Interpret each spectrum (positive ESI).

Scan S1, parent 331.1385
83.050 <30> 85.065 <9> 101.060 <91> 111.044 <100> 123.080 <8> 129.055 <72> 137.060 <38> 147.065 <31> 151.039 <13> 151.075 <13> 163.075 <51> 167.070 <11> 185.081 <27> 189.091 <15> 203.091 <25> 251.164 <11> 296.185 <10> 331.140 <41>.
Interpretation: Likely formula C15H22O8 ([M+H]+, ion C15H23O8+). Retention 155 s.
Annotated peaks: 83.050 C5H7O+; 85.065 C5H9O+; 101.060 C5H9O2+; 111.044 C6H7O2+; 129.055 C6H9O3+; 137.060 C8H9O2+; 147.065 C6H11O4+; 151.039 C8H7O3+; 151.075 C9H11O2+; 163.075 C10H11O2+; 167.070 C9H11O3+; 185.081 C9H13O4+; 189.091 C12H13O2+; 203.091 C9H15O5+; 331.140 precursor

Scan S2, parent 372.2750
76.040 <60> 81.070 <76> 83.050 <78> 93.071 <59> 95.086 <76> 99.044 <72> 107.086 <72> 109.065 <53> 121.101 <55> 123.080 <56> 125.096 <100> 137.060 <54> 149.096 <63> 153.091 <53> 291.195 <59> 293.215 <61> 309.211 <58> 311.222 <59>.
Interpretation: Tentative composition C20H38NO5+. Retention 211 s.
Annotated peaks: 76.040 C2H6NO2+; 81.070 C6H9+; 83.050 C5H7O+; 93.071 C7H9+; 95.086 C7H11+; 99.044 C5H7O2+; 107.086 C8H11+; 109.065 C7H9O+; 121.101 C9H13+; 137.060 C8H9O2+; 149.096 C10H13O+; 153.091 C9H13O2+; 291.195 C18H27O3+ (loss of C2H11NO2); 311.222 C18H31O4+ (loss of C2H7NO)

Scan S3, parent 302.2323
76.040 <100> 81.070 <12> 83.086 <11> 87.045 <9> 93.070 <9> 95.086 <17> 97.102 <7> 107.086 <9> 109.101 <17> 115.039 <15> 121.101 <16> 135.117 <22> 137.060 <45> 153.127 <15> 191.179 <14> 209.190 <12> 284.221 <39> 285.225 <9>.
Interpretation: Likely formula C16H31NO4 ([M+H]+, ion C16H32NO4+). Class: Carboxylic acids and derivatives. Retention 247 s.
Annotated peaks: 76.040 C2H6NO2+; 81.070 C6H9+; 83.086 C6H11+; 87.045 C4H7O2+; 93.070 C7H9+; 95.086 C7H11+; 97.102 C7H13+; 107.086 C8H11+; 109.101 C8H13+; 115.039 C5H7O3+; 121.101 C9H13+; 135.117 C10H15+; 137.060 C8H9O2+; 153.127 C10H17O+; 191.179 C14H23+; 209.190 C14H25O+ (loss of C2H7NO3); 284.221 C16H30NO3+ (loss of H2O)

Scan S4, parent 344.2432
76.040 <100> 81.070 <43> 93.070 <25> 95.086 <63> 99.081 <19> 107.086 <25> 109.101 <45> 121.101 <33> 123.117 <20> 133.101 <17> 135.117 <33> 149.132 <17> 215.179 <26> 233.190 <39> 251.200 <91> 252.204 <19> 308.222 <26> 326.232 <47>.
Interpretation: Level 3: related to the [M+H]+ ion of 3-hydroxyhexadecanoyl glycine, CCCCCCCCCCCCCC(O)CC(=O)NCC(=O)O, with +O -H2 (+13.9793 Da). (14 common, 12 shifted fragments) Formula C18H33NO5, [M+H]+. The formula is firmer than the structure. Retention 239 s.
Annotated peaks: 76.040 C2H6NO2+; 81.070 C6H9+; 93.070 C7H9+; 95.086 C7H11+; 99.081 C6H11O+; 107.086 C8H11+; 109.101 C8H13+; 121.101 C9H13+; 123.117 C9H15+; 135.117 C10H15+; 149.132 C11H17+; 233.190 C16H25O+; 251.200 C16H27O2+ (loss of C2H7NO3); 308.222 C18H30NO3+ (loss of 2 H2O); 326.232 C18H32NO4+ (loss of H2O)

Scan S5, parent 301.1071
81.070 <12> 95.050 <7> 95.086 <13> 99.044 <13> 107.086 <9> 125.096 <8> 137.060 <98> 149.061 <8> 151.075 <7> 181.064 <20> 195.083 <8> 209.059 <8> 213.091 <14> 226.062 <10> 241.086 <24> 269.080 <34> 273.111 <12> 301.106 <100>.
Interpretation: Tentative composition C17H17O5+. Retention 215 s.
Annotated peaks: 81.070 C6H9+; 95.050 C6H7O+; 95.086 C7H11+; 99.044 C5H7O2+; 107.086 C8H11+; 137.060 C8H9O2+; 151.075 C9H11O2+; 181.064 C13H9O+; 209.059 C14H9O2+ (loss of C3H8O3); 213.091 C14H13O2+ (loss of C3H4O3); 226.062 C14H10O3+•; 241.086 C15H13O3+ (loss of C2H4O2); 269.080 C16H13O4+ (loss of CH4O); 273.111 C16H17O4+ (loss of CO); 301.106 precursor
Chance of each structure for C17H16O5 [M+H]+: 2,3-bis(4-hydroxy-3-methoxyphenyl)prop-2-enal, COc1cc(C=C(C=O)c2ccc(O)c(OC)c2)ccc1O, p=0.08; COc1cc(C=Cc2cc(C=O)c(O)c(OC)c2)ccc1O, p=0.04; other, p=0.88

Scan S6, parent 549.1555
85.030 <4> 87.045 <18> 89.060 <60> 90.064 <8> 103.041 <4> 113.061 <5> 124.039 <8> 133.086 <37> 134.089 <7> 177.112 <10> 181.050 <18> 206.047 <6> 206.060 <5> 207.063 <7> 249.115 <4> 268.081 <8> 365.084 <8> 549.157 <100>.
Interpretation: Likely formula C24H30O13 ([M+Na]+, ion C24H30NaO13+). Class: Tannins. Retention 144 s.
Annotated peaks: 87.045 C4H7O2+; 89.060 C4H9O2+; 133.086 C6H13O3+; 177.112 C8H17O4+; 181.050 C9H9O4+; 207.063 C9H12NaO4+; 365.084 C15H18NaO9+; 549.157 precursor
Chance of each structure for C24H30O13 [M+Na]+: COc1cc(C(=O)OCC2OC(Oc3c(OC)cc(CO)cc3OC)C(O)C(O)C2O)cc(OC)c1O (in silico), p=0.17; COc1cc(C(=O)OCC2OC(Oc3cc(OC)c(OC)c(OC)c3)C(O)C(O)C2O)cc(OC)c1O, p=0.05; other, p=0.78

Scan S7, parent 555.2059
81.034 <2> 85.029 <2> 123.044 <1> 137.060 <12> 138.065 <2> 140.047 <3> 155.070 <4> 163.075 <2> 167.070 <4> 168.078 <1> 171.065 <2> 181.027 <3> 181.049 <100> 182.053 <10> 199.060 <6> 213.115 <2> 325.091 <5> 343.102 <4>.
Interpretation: Likely formula C26H34O13 ([M+H]+, ion C26H35O13+). Class: Tannins. Retention 158 s.
Annotated peaks: 137.060 C8H9O2+; 155.070 C8H11O3+; 181.049 C9H9O4+; 199.060 C9H11O5+; 325.091 C15H17O8+; 343.102 C15H19O9+
Chance of each structure for C26H34O13 [M+H]+: COc1cc(C(=O)OCC2OC(Oc3c(OC)cc(CCCO)cc3OC)C(O)C(O)C2O)cc(OC)c1O (in silico), p=0.12; other, p=0.88

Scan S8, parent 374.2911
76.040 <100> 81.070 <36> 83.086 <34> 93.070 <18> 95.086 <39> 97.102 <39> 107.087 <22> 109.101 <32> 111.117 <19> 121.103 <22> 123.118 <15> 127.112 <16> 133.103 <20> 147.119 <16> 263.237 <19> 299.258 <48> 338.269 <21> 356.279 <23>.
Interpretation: Likely formula C20H39NO5 ([M+H]+, ion C20H40NO5+). Retention 274 s.
Annotated peaks: 76.040 C2H6NO2+; 81.070 C6H9+; 83.086 C6H11+; 93.070 C7H9+; 95.086 C7H11+; 97.102 C7H13+; 109.101 C8H13+; 111.117 C8H15+; 127.112 C8H15O+; 263.237 C18H31O+; 299.258 C18H35O3+ (loss of C2H5NO2); 338.269 C20H36NO3+ (loss of 2 H2O); 356.279 C20H38NO4+ (loss of H2O)

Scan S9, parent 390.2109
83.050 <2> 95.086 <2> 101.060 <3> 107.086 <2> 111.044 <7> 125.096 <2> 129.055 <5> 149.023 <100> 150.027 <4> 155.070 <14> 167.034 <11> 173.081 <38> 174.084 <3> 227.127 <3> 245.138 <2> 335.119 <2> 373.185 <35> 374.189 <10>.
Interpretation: Likely formula C18H28O8 ([M+NH4]+, ion C18H32NO8+). Retention 261 s.
Annotated peaks: 111.044 C6H7O2+; 129.055 C6H9O3+; 149.023 C8H5O3+; 155.070 C8H11O3+; 167.034 C8H7O4+; 173.081 C8H13O4+; 373.185 C18H29O8+ (loss of NH3)

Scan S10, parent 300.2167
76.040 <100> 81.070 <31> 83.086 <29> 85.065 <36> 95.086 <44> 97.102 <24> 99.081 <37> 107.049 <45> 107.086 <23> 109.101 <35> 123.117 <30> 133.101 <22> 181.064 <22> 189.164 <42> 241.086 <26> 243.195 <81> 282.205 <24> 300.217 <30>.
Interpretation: The ion is C16H30NO4+. Class: Carboxylic acids and derivatives. Retention 201 s.
Annotated peaks: 76.040 C2H6NO2+; 81.070 C6H9+; 83.086 C6H11+; 85.065 C5H9O+; 95.086 C7H11+; 97.102 C7H13+; 99.081 C6H11O+; 107.049 C7H7O+; 107.086 C8H11+; 109.101 C8H13+; 123.117 C9H15+; 133.101 C10H13+; 189.164 C14H21+; 243.195 C14H27O3+ (loss of C2H3NO); 282.205 C16H28NO3+ (loss of H2O); 300.217 precursor

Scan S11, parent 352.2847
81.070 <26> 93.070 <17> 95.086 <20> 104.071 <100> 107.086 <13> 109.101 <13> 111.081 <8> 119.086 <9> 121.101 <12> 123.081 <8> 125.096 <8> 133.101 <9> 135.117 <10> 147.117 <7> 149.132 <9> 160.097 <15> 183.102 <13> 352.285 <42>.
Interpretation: The ion is C21H38NO3+. Retention 292 s.
Annotated peaks: 81.070 C6H9+; 93.070 C7H9+; 95.086 C7H11+; 104.071 C4H10NO2+; 107.086 C8H11+; 109.101 C8H13+; 111.081 C7H11O+; 119.086 C9H11+; 121.101 C9H13+; 133.101 C10H13+; 135.117 C10H15+; 147.117 C11H15+; 149.132 C11H17+; 160.097 C7H14NO3+; 183.102 C10H15O3+; 352.285 precursor

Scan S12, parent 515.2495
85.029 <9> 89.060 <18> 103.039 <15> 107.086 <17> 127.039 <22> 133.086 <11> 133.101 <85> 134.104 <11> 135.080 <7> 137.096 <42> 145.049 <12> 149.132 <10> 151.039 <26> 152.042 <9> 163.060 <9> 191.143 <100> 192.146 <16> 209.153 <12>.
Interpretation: Likely formula C25H38O11 ([M+H]+, ion C25H39O11+). Class: Saccharolipids. Retention 179 s.
Annotated peaks: 85.029 C4H5O2+; 89.060 C4H9O2+; 103.039 C4H7O3+; 107.086 C8H11+; 127.039 C6H7O3+; 133.086 C6H13O3+; 133.101 C10H13+; 135.080 C9H11O+; 137.096 C9H13O+; 145.049 C6H9O4+; 149.132 C11H17+; 151.039 C8H7O3+; 163.060 C6H11O5+; 191.143 C13H19O+; 209.153 C13H21O2+
Chance of each structure for C25H38O11 [M+H]+: CC1=CC(=O)CC(C)(C)C1C=CC(C)OC1OC(CO)C(O)C(OC(=O)CC(C)(O)CC(=O)O)C1O (in silico), p=0.08; CC1=CC(=O)CC(C)(C)C1C=CC(C)OC1OC(COC(=O)CC(C)(O)CC(=O)O)C(O)C(O)C1O (in silico), p=0.07; other, p=0.85

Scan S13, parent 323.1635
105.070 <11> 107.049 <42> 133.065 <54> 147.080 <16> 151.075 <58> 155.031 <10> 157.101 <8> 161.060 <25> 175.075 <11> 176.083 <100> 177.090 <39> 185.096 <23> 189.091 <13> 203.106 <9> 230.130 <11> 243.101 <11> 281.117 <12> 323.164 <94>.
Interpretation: Precursor ion composition C21H23O3+; no structure assigned. Retention 298 s.
Annotated peaks: 105.070 C8H9+; 107.049 C7H7O+; 133.065 C9H9O+; 147.080 C10H11O+; 151.075 C9H11O2+; 157.101 C12H13+; 161.060 C10H9O2+; 175.075 C11H11O2+; 176.083 C11H12O2+•; 177.090 C11H13O2+; 185.096 C13H13O+; 189.091 C12H13O2+; 203.106 C13H15O2+; 230.130 C15H18O2+•; 243.101 C15H15O3+ (loss of C6H8); 281.117 C18H17O3+ (loss of C3H6); 323.164 precursor

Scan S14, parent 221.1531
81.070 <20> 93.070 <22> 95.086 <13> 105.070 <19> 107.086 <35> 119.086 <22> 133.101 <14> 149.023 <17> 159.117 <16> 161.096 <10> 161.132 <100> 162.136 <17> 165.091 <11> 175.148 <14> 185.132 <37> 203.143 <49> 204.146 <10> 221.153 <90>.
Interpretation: Likely formula C14H20O2 ([M+H]+, ion C14H21O2+). Retention 271 s.
Annotated peaks: 81.070 C6H9+; 93.070 C7H9+; 95.086 C7H11+; 105.070 C8H9+; 107.086 C8H11+; 119.086 C9H11+; 133.101 C10H13+ (loss of C4H8O2); 159.117 C12H15+ (loss of C2H6O2); 161.096 C11H13O+ (loss of C3H8O); 161.132 C12H17+ (loss of C2H4O2); 165.091 C10H13O2+ (loss of C4H8); 175.148 C13H19+ (loss of CH2O2); 185.132 C14H17+ (loss of 2 H2O); 203.143 C14H19O+ (loss of H2O); 221.153 precursor

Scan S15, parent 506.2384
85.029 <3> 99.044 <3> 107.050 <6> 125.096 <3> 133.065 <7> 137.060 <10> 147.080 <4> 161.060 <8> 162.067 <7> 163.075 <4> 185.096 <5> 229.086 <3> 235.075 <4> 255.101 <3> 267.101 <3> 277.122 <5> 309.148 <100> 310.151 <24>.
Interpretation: Likely formula C26H32O9 ([M+NH4]+, ion C26H36NO9+). Retention 217 s.
Annotated peaks: 107.050 C7H7O+; 133.065 C9H9O+; 137.060 C8H9O2+; 147.080 C10H11O+; 161.060 C10H9O2+; 185.096 C13H13O+; 235.075 C16H11O2+; 277.122 C19H17O2+; 309.148 C20H21O3+

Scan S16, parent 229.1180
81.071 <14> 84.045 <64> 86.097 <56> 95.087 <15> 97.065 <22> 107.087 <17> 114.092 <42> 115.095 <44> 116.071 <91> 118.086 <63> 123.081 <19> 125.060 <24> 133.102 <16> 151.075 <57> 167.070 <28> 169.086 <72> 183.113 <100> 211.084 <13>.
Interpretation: Likely formula C10H16N2O4 ([M+H]+, ion C10H17N2O4+). Class: Carboxylic acids and derivatives. Retention 61 s.
Annotated peaks: 84.045 C4H6NO+; 86.097 C5H12N+; 97.065 C6H9O+; 114.092 C6H12NO+; 116.071 C5H10NO2+; 118.086 C5H12NO2+; 125.060 C7H9O2+; 151.075 C9H11O2+ (loss of CH6N2O2); 167.070 C9H11O3+ (loss of CH6N2O); 169.086 C9H13O3+ (loss of CH4N2O); 183.113 C9H15N2O2+ (loss of CH2O2); 211.084 C10H13NO4+•

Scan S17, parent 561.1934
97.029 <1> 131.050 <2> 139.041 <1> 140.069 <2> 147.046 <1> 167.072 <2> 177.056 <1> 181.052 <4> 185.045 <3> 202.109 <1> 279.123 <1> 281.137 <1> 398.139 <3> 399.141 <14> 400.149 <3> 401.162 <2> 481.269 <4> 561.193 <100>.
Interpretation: Likely formula C26H34O12 ([M+Na]+, ion C26H34NaO12+). Retention 127 s.
Annotated peaks: 97.029 C5H5O2+; 185.045 C8H9O5+; 279.123 C15H19O5+; 281.137 C13H22NaO5+; 399.141 C20H24NaO7+; 400.149 C20H25NaO7+•; 561.193 precursor

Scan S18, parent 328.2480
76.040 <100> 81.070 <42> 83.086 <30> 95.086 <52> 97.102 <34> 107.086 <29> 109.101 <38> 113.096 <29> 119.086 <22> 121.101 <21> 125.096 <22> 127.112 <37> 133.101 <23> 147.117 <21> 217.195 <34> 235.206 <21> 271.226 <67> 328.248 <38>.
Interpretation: The ion is C18H34NO4+. Class: Carboxylic acids and derivatives. Retention 242 s.
Annotated peaks: 76.040 C2H6NO2+; 81.070 C6H9+; 83.086 C6H11+; 95.086 C7H11+; 97.102 C7H13+; 107.086 C8H11+; 109.101 C8H13+; 113.096 C7H13O+; 119.086 C9H11+; 121.101 C9H13+; 127.112 C8H15O+; 133.101 C10H13+; 147.117 C11H15+; 217.195 C16H25+; 235.206 C16H27O+ (loss of C2H7NO3); 271.226 C16H31O3+ (loss of C2H3NO); 328.248 precursor

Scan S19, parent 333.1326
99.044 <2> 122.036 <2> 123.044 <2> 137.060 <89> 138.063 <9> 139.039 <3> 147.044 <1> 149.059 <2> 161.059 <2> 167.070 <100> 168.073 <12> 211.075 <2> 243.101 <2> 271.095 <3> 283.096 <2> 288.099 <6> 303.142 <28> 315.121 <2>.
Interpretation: The ion is C18H21O6+. Retention 102 s.
Annotated peaks: 137.060 C8H9O2+; 167.070 C9H11O3+

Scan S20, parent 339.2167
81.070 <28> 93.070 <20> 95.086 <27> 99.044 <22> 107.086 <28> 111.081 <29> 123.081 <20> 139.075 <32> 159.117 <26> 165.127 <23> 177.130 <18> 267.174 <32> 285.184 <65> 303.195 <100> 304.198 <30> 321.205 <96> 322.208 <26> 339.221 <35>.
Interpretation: The ion is C19H31O5+. Retention 261 s.
Annotated peaks: 81.070 C6H9+; 93.070 C7H9+; 95.086 C7H11+; 99.044 C5H7O2+; 107.086 C8H11+; 111.081 C7H11O+; 139.075 C8H11O2+; 159.117 C12H15+; 165.127 C11H17O+; 267.174 C19H23O+ (loss of H8O4); 285.184 C19H25O2+ (loss of 3 H2O); 303.195 C19H27O3+ (loss of 2 H2O); 321.205 C19H29O4+ (loss of H2O)

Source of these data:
Listed for the study as a whole: Homo sapiens, environmental samples
Mass spectrometer: Orbitrap (Q-Exactive)
Study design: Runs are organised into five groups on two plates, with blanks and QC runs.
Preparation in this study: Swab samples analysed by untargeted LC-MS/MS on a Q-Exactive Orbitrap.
This injection: material: swab
